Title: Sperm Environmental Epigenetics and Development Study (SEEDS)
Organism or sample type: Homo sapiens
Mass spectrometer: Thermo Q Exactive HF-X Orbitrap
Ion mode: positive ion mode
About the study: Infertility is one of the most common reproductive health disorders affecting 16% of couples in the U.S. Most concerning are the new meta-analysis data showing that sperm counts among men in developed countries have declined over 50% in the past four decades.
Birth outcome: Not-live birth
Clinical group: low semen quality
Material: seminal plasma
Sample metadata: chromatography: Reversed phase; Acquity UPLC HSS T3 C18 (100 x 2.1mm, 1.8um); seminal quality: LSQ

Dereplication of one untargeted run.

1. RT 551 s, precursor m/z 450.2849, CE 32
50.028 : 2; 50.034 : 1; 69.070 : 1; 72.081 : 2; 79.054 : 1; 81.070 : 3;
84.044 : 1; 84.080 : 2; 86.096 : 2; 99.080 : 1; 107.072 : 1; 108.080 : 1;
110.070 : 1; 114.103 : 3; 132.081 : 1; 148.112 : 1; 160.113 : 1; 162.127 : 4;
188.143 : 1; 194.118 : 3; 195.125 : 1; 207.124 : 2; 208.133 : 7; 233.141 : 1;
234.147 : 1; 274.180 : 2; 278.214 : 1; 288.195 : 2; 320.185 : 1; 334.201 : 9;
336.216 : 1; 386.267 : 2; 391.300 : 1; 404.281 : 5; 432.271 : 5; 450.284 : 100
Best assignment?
The ion is C25H40NO6+.
Peak formulas, by exact mass: m/z 69.070 C5H9+ | m/z 72.081 C4H10N+ | m/z 79.054 C6H7+ | m/z 81.070 C6H9+ | m/z 84.044 C4H6NO+ | m/z 84.080 C5H10N+ | m/z 86.096 C5H12N+ | m/z 99.080 C6H11O+ | m/z 108.080 C7H10N+ | m/z 132.081 C9H10N+ | m/z 148.112 C10H14N+ | m/z 160.113 C11H14N+ | m/z 162.127 C11H16N+ | m/z 188.143 C13H18N+ | m/z 194.118 C11H16NO2+ | m/z 195.125 C11H17NO2+• | m/z 208.133 C12H18NO2+ | m/z 274.180 C17H24NO2+ loss of C8H16O4 | m/z 320.185 C18H26NO4+ loss of C7H14O2 | m/z 334.201 C19H28NO4+ loss of C6H12O2 | m/z 404.281 C24H38NO4+ loss of CH2O2 | m/z 450.284 C25H40NO6+ precursor

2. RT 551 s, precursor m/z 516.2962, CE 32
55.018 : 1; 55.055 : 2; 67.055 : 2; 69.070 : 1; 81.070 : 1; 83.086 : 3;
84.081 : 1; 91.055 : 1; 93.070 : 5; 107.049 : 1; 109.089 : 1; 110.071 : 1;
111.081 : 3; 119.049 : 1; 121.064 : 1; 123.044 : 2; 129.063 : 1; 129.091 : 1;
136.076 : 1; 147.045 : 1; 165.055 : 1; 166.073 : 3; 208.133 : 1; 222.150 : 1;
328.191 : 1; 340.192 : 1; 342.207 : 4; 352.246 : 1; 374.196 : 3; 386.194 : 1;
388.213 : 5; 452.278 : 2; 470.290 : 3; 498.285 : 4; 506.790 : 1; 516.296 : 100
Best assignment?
The ion is C29H42NO7+.
Peak formulas, by exact mass: m/z 55.018 C3H3O+ | m/z 55.055 C4H7+ | m/z 67.055 C5H7+ | m/z 69.070 C5H9+ | m/z 81.070 C6H9+ | m/z 83.086 C6H11+ | m/z 84.081 C5H10N+ | m/z 91.055 C7H7+ | m/z 93.070 C7H9+ | m/z 107.049 C7H7O+ | m/z 111.081 C7H11O+ | m/z 119.049 C8H7O+ | m/z 121.064 C8H9O+ | m/z 123.044 C7H7O2+ | m/z 129.091 C7H13O2+ | m/z 136.076 C8H10NO+ | m/z 165.055 C9H9O3+ | m/z 208.133 C12H18NO2+ | m/z 222.150 C13H20NO2+ | m/z 328.191 C20H26NO3+ loss of C9H16O4 | m/z 340.192 C21H26NO3+ loss of C8H16O4 | m/z 342.207 C21H28NO3+ loss of C8H14O4 | m/z 374.196 C21H28NO5+ loss of C8H14O2 | m/z 388.213 C22H30NO5+ loss of C7H12O2 | m/z 452.278 C25H40O7+• | m/z 470.290 C28H40NO5+ loss of CH2O2 | m/z 498.285 C29H40NO6+ loss of H2O | m/z 516.296 C29H42NO7+ precursor

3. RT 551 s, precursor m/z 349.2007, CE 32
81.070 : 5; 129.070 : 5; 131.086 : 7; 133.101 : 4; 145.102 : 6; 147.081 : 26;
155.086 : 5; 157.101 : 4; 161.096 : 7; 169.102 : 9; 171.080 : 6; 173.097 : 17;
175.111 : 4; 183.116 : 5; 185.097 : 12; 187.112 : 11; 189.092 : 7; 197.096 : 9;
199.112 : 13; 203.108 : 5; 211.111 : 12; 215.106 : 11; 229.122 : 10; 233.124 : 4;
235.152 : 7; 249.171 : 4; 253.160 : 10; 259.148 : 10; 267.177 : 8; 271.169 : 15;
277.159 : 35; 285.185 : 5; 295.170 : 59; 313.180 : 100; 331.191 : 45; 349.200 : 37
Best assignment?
Likely formula C20H28O5 ([M+H]+, ion C20H29O5+).
Peak formulas, by exact mass: m/z 81.070 C6H9+ | m/z 129.070 C10H9+ | m/z 131.086 C10H11+ | m/z 145.102 C11H13+ | m/z 147.081 C10H11O+ | m/z 155.086 C12H11+ loss of C8H18O5 | m/z 157.101 C12H13+ loss of C8H16O5 | m/z 161.096 C11H13O+ loss of C9H16O4 | m/z 169.102 C13H13+ loss of C7H16O5 | m/z 171.080 C12H11O+ loss of C8H18O4 | m/z 173.097 C12H13O+ loss of C8H16O4 | m/z 185.097 C13H13O+ loss of C7H16O4 | m/z 187.112 C13H15O+ loss of C7H14O4 | m/z 189.092 C12H13O2+ loss of C8H16O3 | m/z 199.112 C14H15O+ loss of C6H14O4 | m/z 215.106 C14H15O2+ loss of C6H14O3 | m/z 229.122 C15H17O2+ loss of C5H12O3 | m/z 259.148 C20H19+ loss of H10O5 | m/z 271.169 C18H23O2+ loss of C2H6O3 | m/z 277.159 C20H21O+ loss of H8O4 | m/z 285.185 C19H25O2+ loss of CH2O2 + H2O | m/z 295.170 C20H23O2+ loss of 3 H2O | m/z 313.180 C20H25O3+ loss of 2 H2O | m/z 331.191 C20H27O4+ loss of H2O | m/z 349.200 C20H29O5+ precursor

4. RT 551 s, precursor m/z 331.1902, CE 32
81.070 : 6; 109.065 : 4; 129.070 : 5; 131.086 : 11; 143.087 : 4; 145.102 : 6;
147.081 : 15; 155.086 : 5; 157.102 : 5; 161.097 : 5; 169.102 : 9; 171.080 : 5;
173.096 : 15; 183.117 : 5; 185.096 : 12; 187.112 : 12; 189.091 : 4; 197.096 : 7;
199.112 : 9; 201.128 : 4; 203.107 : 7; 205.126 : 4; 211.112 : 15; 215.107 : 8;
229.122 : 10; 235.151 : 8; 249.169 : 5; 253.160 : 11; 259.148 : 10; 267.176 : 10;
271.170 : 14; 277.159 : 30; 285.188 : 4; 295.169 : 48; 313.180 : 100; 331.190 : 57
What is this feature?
The ion is C20H27O4+.
Peak formulas, by exact mass: m/z 81.070 C6H9+ | m/z 109.065 C7H9O+ | m/z 129.070 C10H9+ | m/z 131.086 C10H11+ | m/z 145.102 C11H13+ loss of C9H14O4 | m/z 147.081 C10H11O+ loss of C10H16O3 | m/z 155.086 C12H11+ loss of C8H16O4 | m/z 157.102 C12H13+ loss of C8H14O4 | m/z 161.097 C11H13O+ loss of C9H14O3 | m/z 169.102 C13H13+ loss of C7H14O4 | m/z 171.080 C12H11O+ loss of C8H16O3 | m/z 173.096 C12H13O+ loss of C8H14O3 | m/z 183.117 C14H15+ loss of C6H12O4 | m/z 185.096 C13H13O+ loss of C7H14O3 | m/z 187.112 C13H15O+ loss of C7H12O3 | m/z 197.096 C14H13O+ loss of C6H14O3 | m/z 199.112 C14H15O+ loss of C6H12O3 | m/z 203.107 C13H15O2+ loss of C7H12O2 | m/z 211.112 C15H15O+ loss of C5H12O3 | m/z 215.107 C14H15O2+ loss of C6H12O2 | m/z 229.122 C15H17O2+ loss of C5H10O2 | m/z 259.148 C20H19+ loss of H8O4 | m/z 271.170 C18H23O2+ loss of C2H4O2 | m/z 277.159 C20H21O+ loss of 3 H2O | m/z 295.169 C20H23O2+ loss of 2 H2O | m/z 313.180 C20H25O3+ loss of H2O | m/z 331.190 C20H27O4+ precursor

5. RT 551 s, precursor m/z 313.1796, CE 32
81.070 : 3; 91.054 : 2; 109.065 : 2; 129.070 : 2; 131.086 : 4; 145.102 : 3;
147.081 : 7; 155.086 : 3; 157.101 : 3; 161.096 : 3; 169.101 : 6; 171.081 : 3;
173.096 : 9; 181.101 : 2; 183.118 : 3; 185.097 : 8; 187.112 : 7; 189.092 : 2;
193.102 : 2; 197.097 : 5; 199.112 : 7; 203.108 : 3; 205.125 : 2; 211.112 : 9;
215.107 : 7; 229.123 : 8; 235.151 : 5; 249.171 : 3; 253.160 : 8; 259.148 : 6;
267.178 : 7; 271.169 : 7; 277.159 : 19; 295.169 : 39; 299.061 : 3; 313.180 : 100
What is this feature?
The ion is C20H25O3+.
Peak formulas, by exact mass: m/z 81.070 C6H9+ | m/z 91.054 C7H7+ | m/z 109.065 C7H9O+ | m/z 129.070 C10H9+ loss of C10H16O3 | m/z 131.086 C10H11+ loss of C10H14O3 | m/z 145.102 C11H13+ loss of C9H12O3 | m/z 147.081 C10H11O+ loss of C10H14O2 | m/z 155.086 C12H11+ loss of C8H14O3 | m/z 157.101 C12H13+ loss of C8H12O3 | m/z 161.096 C11H13O+ loss of C9H12O2 | m/z 169.101 C13H13+ loss of C7H12O3 | m/z 171.081 C12H11O+ loss of C8H14O2 | m/z 173.096 C12H13O+ loss of C8H12O2 | m/z 181.101 C14H13+ loss of C6H12O3 | m/z 183.118 C14H15+ loss of C6H10O3 | m/z 185.097 C13H13O+ loss of C7H12O2 | m/z 187.112 C13H15O+ loss of C7H10O2 | m/z 189.092 C12H13O2+ loss of C8H12O | m/z 193.102 C15H13+ loss of C5H12O3 | m/z 197.097 C14H13O+ loss of C6H12O2 | m/z 199.112 C14H15O+ loss of C6H10O2 | m/z 203.108 C13H15O2+ loss of C7H10O | m/z 211.112 C15H15O+ loss of C5H10O2 | m/z 215.107 C14H15O2+ loss of C6H10O | m/z 229.123 C15H17O2+ loss of C5H8O | m/z 259.148 C20H19+ loss of 3 H2O | m/z 271.169 C18H23O2+ loss of C2H2O | m/z 277.159 C20H21O+ loss of 2 H2O | m/z 295.169 C20H23O2+ loss of H2O | m/z 313.180 C20H25O3+ precursor

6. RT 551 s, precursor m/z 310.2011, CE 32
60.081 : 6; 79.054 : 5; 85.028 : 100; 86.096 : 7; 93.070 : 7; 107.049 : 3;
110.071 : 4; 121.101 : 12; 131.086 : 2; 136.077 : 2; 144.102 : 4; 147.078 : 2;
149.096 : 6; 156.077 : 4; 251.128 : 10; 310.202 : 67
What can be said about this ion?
Fragments are those of a acylcarnitine. Mass fits CAR 10:3, C17H27NO4, as [M+H]+.
Peak formulas, by exact mass: m/z 60.081 C3H10N+ | m/z 79.054 C6H7+ | m/z 85.028 C4H5O2+ | m/z 86.096 C5H12N+ | m/z 93.070 C7H9+ | m/z 121.101 C9H13+ loss of C8H15NO4 | m/z 149.096 C10H13O+ loss of C7H15NO3 | m/z 251.128 C14H19O4+ loss of C3H9N | m/z 310.202 C17H28NO4+ precursor

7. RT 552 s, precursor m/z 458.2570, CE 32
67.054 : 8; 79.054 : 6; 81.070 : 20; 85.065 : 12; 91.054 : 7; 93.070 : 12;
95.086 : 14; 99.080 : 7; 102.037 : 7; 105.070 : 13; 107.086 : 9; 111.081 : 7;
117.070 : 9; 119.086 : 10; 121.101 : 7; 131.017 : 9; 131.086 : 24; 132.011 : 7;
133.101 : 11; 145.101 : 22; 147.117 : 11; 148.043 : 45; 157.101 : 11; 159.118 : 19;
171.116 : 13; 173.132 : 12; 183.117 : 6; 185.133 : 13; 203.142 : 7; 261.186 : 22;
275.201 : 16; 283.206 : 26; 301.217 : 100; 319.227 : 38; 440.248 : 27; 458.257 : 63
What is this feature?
The ion is C23H40NO6S+.
Peak formulas, by exact mass: m/z 67.054 C5H7+ | m/z 79.054 C6H7+ | m/z 81.070 C6H9+ | m/z 85.065 C5H9O+ | m/z 91.054 C7H7+ | m/z 93.070 C7H9+ | m/z 95.086 C7H11+ | m/z 99.080 C6H11O+ | m/z 102.037 C4H8NS+ | m/z 105.070 C8H9+ | m/z 107.086 C8H11+ | m/z 111.081 C7H11O+ | m/z 117.070 C9H9+ | m/z 119.086 C9H11+ | m/z 121.101 C9H13+ | m/z 131.017 C5H7O2S+ | m/z 131.086 C10H11+ | m/z 132.011 C4H6NO2S+ | m/z 133.101 C10H13+ | m/z 145.101 C11H13+ | m/z 147.117 C11H15+ | m/z 148.043 C5H10NO2S+ | m/z 157.101 C12H13+ | m/z 159.118 C12H15+ | m/z 171.116 C13H15+ | m/z 173.132 C13H17+ | m/z 183.117 C14H15+ | m/z 185.133 C14H17+ | m/z 261.186 C17H25O2+ loss of C6H15NO4S | m/z 275.201 C18H27O2+ loss of C5H13NO4S | m/z 283.206 C20H27O+ loss of C3H13NO5S | m/z 301.217 C20H29O2+ loss of C3H11NO4S | m/z 319.227 C20H31O3+ loss of C3H9NO3S | m/z 440.248 C23H38NO5S+ loss of H2O | m/z 458.257 C23H40NO6S+ precursor

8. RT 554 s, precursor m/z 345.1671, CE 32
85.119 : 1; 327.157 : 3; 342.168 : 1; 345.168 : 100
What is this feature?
The ion is C18H26NaO5+.
Peak formulas, by exact mass: m/z 327.157 C18H24NaO4+ loss of H2O | m/z 345.168 C18H26NaO5+ precursor
Possible structures for C18H26O5 [M+Na]+ (probability): 41% Zeranol, CC1CCCC(O)CCCCCc2cc(O)cc(O)c2C(=O)O1 | 59% not listed

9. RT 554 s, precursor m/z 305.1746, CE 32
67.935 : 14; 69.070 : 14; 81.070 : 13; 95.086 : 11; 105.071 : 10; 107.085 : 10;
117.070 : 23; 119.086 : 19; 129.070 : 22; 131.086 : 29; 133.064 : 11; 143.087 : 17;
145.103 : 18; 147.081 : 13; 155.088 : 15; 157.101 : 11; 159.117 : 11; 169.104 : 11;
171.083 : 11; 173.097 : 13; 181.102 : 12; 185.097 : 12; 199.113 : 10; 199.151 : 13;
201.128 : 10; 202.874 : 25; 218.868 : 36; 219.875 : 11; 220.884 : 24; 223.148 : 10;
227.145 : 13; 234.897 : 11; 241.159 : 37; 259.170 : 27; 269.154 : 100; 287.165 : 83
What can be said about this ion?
The ion is C18H25O4+.
Peak formulas, by exact mass: m/z 69.070 C5H9+ | m/z 81.070 C6H9+ | m/z 95.086 C7H11+ | m/z 105.071 C8H9+ | m/z 107.085 C8H11+ loss of C10H14O4 | m/z 117.070 C9H9+ loss of C9H16O4 | m/z 119.086 C9H11+ loss of C9H14O4 | m/z 129.070 C10H9+ loss of C8H16O4 | m/z 131.086 C10H11+ loss of C8H14O4 | m/z 147.081 C10H11O+ loss of C8H14O3 | m/z 157.101 C12H13+ loss of C6H12O4 | m/z 159.117 C12H15+ loss of C6H10O4 | m/z 185.097 C13H13O+ loss of C5H12O3 | m/z 199.113 C14H15O+ loss of C4H10O3 | m/z 201.128 C14H17O+ loss of C4H8O3 | m/z 223.148 C17H19+ loss of CH6O4 | m/z 241.159 C17H21O+ loss of CH2O2 + H2O | m/z 259.170 C17H23O2+ loss of CH2O2 | m/z 269.154 C18H21O2+ loss of 2 H2O | m/z 287.165 C18H23O3+ loss of H2O

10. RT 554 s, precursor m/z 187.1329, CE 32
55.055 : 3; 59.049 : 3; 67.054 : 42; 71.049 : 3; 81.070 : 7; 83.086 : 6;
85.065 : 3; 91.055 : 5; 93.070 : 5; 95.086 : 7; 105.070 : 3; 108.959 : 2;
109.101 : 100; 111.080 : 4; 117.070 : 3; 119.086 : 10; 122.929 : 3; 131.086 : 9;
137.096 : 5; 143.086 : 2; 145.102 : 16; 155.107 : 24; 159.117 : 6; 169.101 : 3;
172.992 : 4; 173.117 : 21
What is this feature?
Likely formula C10H18O3 ([M+H]+, ion C10H19O3+).
Peak formulas, by exact mass: m/z 67.054 C5H7+ loss of C5H12O3 | m/z 81.070 C6H9+ loss of C4H10O3 | m/z 83.086 C6H11+ loss of C4H8O3 | m/z 91.055 C7H7+ loss of C3H12O3 | m/z 93.070 C7H9+ loss of C3H10O3 | m/z 95.086 C7H11+ loss of C3H8O3 | m/z 109.101 C8H13+ loss of C2H6O3 | m/z 119.086 C9H11+ loss of CH8O3 | m/z 137.096 C9H13O+ loss of CH6O2 | m/z 155.107 C9H15O2+ loss of CH4O | m/z 173.117 C9H17O3+ loss of CH2
Possible structures for C10H18O3 [M+H]+ (probability): 31% Methyl 9-oxononanoate, COC(=O)CCCCCCCC=O | 69% not listed

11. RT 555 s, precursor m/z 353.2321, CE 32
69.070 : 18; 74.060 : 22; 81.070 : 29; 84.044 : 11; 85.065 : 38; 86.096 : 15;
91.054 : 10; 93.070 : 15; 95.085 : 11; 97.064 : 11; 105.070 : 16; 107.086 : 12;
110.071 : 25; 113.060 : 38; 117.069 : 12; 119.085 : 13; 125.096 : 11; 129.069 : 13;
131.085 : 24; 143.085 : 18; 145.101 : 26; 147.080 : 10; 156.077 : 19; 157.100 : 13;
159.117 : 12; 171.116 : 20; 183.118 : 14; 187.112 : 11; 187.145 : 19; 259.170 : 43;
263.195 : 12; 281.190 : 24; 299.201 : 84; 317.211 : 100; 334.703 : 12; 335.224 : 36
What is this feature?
Level 4: C20H33O5+.
Peak formulas, by exact mass: m/z 69.070 C5H9+ | m/z 81.070 C6H9+ | m/z 85.065 C5H9O+ | m/z 91.054 C7H7+ | m/z 93.070 C7H9+ | m/z 95.085 C7H11+ | m/z 97.064 C6H9O+ | m/z 105.070 C8H9+ | m/z 107.086 C8H11+ | m/z 113.060 C6H9O2+ | m/z 117.069 C9H9+ | m/z 119.085 C9H11+ | m/z 125.096 C8H13O+ | m/z 129.069 C10H9+ | m/z 131.085 C10H11+ | m/z 143.085 C11H11+ | m/z 145.101 C11H13+ | m/z 147.080 C10H11O+ | m/z 157.100 C12H13+ loss of C8H20O5 | m/z 159.117 C12H15+ loss of C8H18O5 | m/z 171.116 C13H15+ loss of C7H18O5 | m/z 187.112 C13H15O+ loss of C7H18O4 | m/z 259.170 C17H23O2+ loss of C3H10O3 | m/z 281.190 C20H25O+ loss of H8O4 | m/z 299.201 C20H27O2+ loss of 3 H2O | m/z 317.211 C20H29O3+ loss of 2 H2O

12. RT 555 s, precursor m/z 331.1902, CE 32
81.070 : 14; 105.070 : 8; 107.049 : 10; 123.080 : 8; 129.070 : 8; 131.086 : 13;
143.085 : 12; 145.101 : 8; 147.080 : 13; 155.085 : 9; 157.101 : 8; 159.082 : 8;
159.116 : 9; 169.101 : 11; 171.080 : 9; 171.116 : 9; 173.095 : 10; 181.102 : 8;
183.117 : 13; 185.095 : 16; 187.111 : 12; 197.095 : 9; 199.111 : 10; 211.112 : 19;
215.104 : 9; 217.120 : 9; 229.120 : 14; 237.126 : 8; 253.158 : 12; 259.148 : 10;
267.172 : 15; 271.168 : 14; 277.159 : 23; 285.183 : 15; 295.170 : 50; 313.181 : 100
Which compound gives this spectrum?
The ion is C20H27O4+.
Peak formulas, by exact mass: m/z 81.070 C6H9+ | m/z 105.070 C8H9+ | m/z 107.049 C7H7O+ | m/z 123.080 C8H11O+ | m/z 129.070 C10H9+ | m/z 131.086 C10H11+ | m/z 143.085 C11H11+ loss of C9H16O4 | m/z 145.101 C11H13+ loss of C9H14O4 | m/z 147.080 C10H11O+ loss of C10H16O3 | m/z 157.101 C12H13+ loss of C8H14O4 | m/z 159.116 C12H15+ loss of C8H12O4 | m/z 169.101 C13H13+ loss of C7H14O4 | m/z 171.080 C12H11O+ loss of C8H16O3 | m/z 171.116 C13H15+ loss of C7H12O4 | m/z 181.102 C14H13+ loss of C6H14O4 | m/z 183.117 C14H15+ loss of C6H12O4 | m/z 187.111 C13H15O+ loss of C7H12O3 | m/z 211.112 C15H15O+ loss of C5H12O3 | m/z 259.148 C20H19+ loss of H8O4 | m/z 277.159 C20H21O+ loss of 3 H2O | m/z 295.170 C20H23O2+ loss of 2 H2O | m/z 313.181 C20H25O3+ loss of H2O

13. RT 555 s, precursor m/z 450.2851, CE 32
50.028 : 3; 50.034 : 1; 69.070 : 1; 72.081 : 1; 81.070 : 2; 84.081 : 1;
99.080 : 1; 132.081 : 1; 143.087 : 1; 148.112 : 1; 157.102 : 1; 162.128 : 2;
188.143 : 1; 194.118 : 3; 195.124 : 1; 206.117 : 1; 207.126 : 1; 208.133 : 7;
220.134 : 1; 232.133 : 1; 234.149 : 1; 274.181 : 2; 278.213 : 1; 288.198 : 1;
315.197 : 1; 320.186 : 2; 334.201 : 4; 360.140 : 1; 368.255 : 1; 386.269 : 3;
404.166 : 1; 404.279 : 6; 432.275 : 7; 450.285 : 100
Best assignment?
The ion is C25H40NO6+.
Peak formulas, by exact mass: m/z 69.070 C5H9+ | m/z 72.081 C4H10N+ | m/z 81.070 C6H9+ | m/z 84.081 C5H10N+ | m/z 99.080 C6H11O+ | m/z 132.081 C9H10N+ | m/z 143.087 C11H11+ | m/z 148.112 C10H14N+ | m/z 157.102 C12H13+ | m/z 162.128 C11H16N+ | m/z 188.143 C13H18N+ | m/z 194.118 C11H16NO2+ | m/z 206.117 C12H16NO2+ | m/z 207.126 C12H17NO2+• | m/z 208.133 C12H18NO2+ | m/z 220.134 C13H18NO2+ | m/z 232.133 C14H18NO2+ | m/z 234.149 C14H20NO2+ | m/z 274.181 C17H24NO2+ loss of C8H16O4 | m/z 315.197 C23H25N+• | m/z 320.186 C18H26NO4+ loss of C7H14O2 | m/z 334.201 C19H28NO4+ loss of C6H12O2 | m/z 386.269 C24H36NO3+ loss of CH2O2 + H2O | m/z 404.279 C24H38NO4+ loss of CH2O2 | m/z 432.275 C25H38NO5+ loss of H2O | m/z 450.285 C25H40NO6+ precursor

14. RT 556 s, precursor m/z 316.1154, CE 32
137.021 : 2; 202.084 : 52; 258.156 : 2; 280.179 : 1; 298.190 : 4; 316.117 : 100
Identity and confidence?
Likely formula C15H19NO5 ([M+Na]+, ion C15H19NNaO5+). Class: Carboxylic acids and derivatives. This ion alone may not settle the call.
Peak formulas, by exact mass: m/z 137.021 C5H6NaO3+ loss of C10H13NO2 | m/z 202.084 C10H13NNaO2+ loss of C5H6O3 | m/z 316.117 C15H19NNaO5+ precursor

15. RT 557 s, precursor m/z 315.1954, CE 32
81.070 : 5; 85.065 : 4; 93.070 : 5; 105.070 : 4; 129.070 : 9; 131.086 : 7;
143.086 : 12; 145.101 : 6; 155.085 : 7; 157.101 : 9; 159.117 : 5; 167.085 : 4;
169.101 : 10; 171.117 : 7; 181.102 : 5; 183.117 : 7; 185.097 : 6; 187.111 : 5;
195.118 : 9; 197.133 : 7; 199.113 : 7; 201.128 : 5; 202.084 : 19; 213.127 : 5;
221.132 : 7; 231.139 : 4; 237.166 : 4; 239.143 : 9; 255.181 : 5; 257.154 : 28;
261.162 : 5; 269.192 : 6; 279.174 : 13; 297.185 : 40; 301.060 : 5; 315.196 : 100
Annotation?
The ion is C20H27O3+.
Peak formulas, by exact mass: m/z 81.070 C6H9+ | m/z 85.065 C5H9O+ | m/z 93.070 C7H9+ | m/z 105.070 C8H9+ | m/z 129.070 C10H9+ loss of C10H18O3 | m/z 131.086 C10H11+ loss of C10H16O3 | m/z 143.086 C11H11+ loss of C9H16O3 | m/z 145.101 C11H13+ loss of C9H14O3 | m/z 155.085 C12H11+ loss of C8H16O3 | m/z 157.101 C12H13+ loss of C8H14O3 | m/z 159.117 C12H15+ loss of C8H12O3 | m/z 167.085 C13H11+ loss of C7H16O3 | m/z 169.101 C13H13+ loss of C7H14O3 | m/z 171.117 C13H15+ loss of C7H12O3 | m/z 181.102 C14H13+ loss of C6H14O3 | m/z 183.117 C14H15+ loss of C6H12O3 | m/z 185.097 C13H13O+ loss of C7H14O2 | m/z 187.111 C13H15O+ loss of C7H12O2 | m/z 195.118 C15H15+ loss of C5H12O3 | m/z 197.133 C15H17+ loss of C5H10O3 | m/z 199.113 C14H15O+ loss of C6H12O2 | m/z 201.128 C14H17O+ loss of C6H10O2 | m/z 213.127 C15H17O+ loss of C5H10O2 | m/z 221.132 C17H17+ loss of C3H10O3 | m/z 239.143 C17H19O+ loss of C3H8O2 | m/z 257.154 C17H21O2+ loss of C3H6O | m/z 279.174 C20H23O+ loss of 2 H2O | m/z 297.185 C20H25O2+ loss of H2O | m/z 315.196 C20H27O3+ precursor

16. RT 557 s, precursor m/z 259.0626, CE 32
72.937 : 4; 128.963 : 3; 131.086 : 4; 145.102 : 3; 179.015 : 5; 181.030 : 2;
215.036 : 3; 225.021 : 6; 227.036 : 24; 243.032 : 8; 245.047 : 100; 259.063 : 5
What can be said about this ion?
Unassigned.

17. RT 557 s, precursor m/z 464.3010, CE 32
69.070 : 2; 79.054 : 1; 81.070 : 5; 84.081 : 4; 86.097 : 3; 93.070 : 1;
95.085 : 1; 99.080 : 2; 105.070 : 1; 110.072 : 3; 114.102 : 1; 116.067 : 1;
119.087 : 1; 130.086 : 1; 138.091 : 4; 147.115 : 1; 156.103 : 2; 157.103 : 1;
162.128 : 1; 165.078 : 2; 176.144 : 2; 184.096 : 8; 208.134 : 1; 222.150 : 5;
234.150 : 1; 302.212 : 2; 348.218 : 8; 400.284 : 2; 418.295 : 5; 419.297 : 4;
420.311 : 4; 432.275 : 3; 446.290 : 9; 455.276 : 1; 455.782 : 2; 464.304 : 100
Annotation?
The ion is C26H42NO6+.
Peak formulas, by exact mass: m/z 69.070 C5H9+ | m/z 79.054 C6H7+ | m/z 81.070 C6H9+ | m/z 84.081 C5H10N+ | m/z 86.097 C5H12N+ | m/z 93.070 C7H9+ | m/z 95.085 C7H11+ | m/z 99.080 C6H11O+ | m/z 105.070 C8H9+ | m/z 119.087 C9H11+ | m/z 130.086 C6H12NO2+ | m/z 138.091 C8H12NO+ | m/z 156.103 C8H14NO2+ | m/z 162.128 C11H16N+ | m/z 165.078 C9H11NO2+• | m/z 176.144 C12H18N+ | m/z 184.096 C9H14NO3+ | m/z 208.134 C12H18NO2+ | m/z 222.150 C13H20NO2+ | m/z 302.212 C19H28NO2+ loss of C7H14O4 | m/z 348.218 C20H30NO4+ loss of C6H12O2 | m/z 400.284 C25H38NO3+ loss of CH2O2 + H2O | m/z 418.295 C25H40NO4+ loss of CH2O2 | m/z 420.311 C25H42NO4+ loss of CO2 | m/z 432.275 C25H38NO5+ loss of CH4O | m/z 446.290 C26H40NO5+ loss of H2O | m/z 464.304 C26H42NO6+ precursor

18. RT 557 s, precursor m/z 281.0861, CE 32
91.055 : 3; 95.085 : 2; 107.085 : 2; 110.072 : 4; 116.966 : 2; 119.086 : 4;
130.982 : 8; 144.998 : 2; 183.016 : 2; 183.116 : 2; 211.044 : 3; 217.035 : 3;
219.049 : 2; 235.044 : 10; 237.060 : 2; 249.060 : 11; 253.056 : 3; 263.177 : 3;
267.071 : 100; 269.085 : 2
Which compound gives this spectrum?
Not annotated.
